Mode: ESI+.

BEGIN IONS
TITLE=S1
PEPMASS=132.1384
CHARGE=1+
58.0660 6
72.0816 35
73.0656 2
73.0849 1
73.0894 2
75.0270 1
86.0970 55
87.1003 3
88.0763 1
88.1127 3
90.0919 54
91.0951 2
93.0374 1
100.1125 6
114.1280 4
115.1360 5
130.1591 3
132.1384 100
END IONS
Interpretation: Fragments: 90.0919 C4H12NO+, 86.0970 C5H12N+, 72.0816 C4H10N+. The ion is C7H18NO+. Confidence 1.00. Observed at 498 s. Collision energy 30.

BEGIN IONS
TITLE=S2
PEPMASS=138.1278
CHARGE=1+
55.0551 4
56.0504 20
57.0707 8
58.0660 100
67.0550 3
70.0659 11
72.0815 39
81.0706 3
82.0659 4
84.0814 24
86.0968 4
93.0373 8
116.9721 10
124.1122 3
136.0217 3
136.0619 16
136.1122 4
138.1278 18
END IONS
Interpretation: Assigned ions: 84.0814 C5H10N+, 72.0815 C4H10N+, 58.0660 C3H8N+. The ion is C9H16N+. Confidence 0.99. Observed at 497 s. Collision energy 30.

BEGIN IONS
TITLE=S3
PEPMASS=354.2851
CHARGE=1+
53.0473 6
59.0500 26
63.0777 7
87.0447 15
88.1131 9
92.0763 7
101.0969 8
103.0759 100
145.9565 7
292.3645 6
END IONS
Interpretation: Fragment formulas: 103.0759 C5H11O2+, 59.0500 C3H7O+. Ion C17H40NO6+, likely [M+NH4]+ of C17H36O6; structure open. Confidence 0.91. Observed at 496 s. Collision energy 30.
Candidates for C17H36O6 [M+NH4]+, with the chance of each: CCCCOCCOCCOCOCCOCCOCCCC 0.40; other 0.60

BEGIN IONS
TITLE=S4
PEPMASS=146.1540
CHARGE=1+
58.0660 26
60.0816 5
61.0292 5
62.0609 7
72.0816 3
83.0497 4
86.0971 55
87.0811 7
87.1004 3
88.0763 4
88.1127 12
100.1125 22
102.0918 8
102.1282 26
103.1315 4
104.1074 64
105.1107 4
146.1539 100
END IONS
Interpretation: Fragments: 104.1074 C5H14NO+, 86.0971 C5H12N+, 58.0660 C3H8N+. The ion is C8H20NO+. Class: Organonitrogen compounds. Confidence 0.93. Observed at 498 s. Collision energy 30.

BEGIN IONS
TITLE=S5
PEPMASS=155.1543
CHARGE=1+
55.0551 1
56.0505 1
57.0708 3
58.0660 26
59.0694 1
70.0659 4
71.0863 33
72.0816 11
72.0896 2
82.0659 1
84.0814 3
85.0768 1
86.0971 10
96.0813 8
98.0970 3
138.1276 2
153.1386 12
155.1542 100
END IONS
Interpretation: Main product ions: 96.0813 C6H10N+, 86.0971 C5H12N+, 72.0816 C4H10N+, 71.0863 C5H11+, 70.0659 C4H8N+, 58.0660 C3H8N+. The ion is C9H19N2+. Confidence 0.98. Observed at 500 s. Collision energy 30.

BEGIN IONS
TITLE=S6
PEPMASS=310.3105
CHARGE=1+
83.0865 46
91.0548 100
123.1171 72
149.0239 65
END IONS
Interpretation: Peaks explained: 123.1171 C9H15+, 91.0548 C7H7+. The ion is C20H40NO+. Confidence 0.94. Observed at 498 s. Collision energy 30.

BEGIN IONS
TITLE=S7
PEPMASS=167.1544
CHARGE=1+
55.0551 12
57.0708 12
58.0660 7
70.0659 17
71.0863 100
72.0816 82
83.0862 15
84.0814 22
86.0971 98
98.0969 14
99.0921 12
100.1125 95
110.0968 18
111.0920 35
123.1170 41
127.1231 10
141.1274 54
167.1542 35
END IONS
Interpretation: Main product ions: 100.1125 C6H14N+, 86.0971 C5H12N+, 71.0863 C5H11+. The ion is C10H19N2+. Confidence 0.93. Observed at 497 s. Collision energy 30.

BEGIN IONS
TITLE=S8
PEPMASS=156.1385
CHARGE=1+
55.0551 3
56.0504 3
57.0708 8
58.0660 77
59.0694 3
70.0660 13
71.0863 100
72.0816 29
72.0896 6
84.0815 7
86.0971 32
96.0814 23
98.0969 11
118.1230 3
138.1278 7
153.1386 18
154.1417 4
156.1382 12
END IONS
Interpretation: Assigned ions: 96.0814 C6H10N+, 86.0971 C5H12N+, 72.0816 C4H10N+, 71.0863 C5H11+, 70.0660 C4H8N+, 58.0660 C3H8N+. Ion C9H18NO+, likely [M+H]+ of C9H17NO; structure open. Confidence 0.91. Observed at 499 s. Collision energy 30.

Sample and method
Organism: Homo sapiens
MS platform: Thermo Q Exactive Orbitrap
Material: cultured cells
Genotype: IFITM3 overexpression
Strain: THP1
Sample: chromatography: Reversed phase; ACQUITY UPLC HSS T3 (150 x 2.1mm,1.8um); group: THP1 Oe-IFITM3
Title: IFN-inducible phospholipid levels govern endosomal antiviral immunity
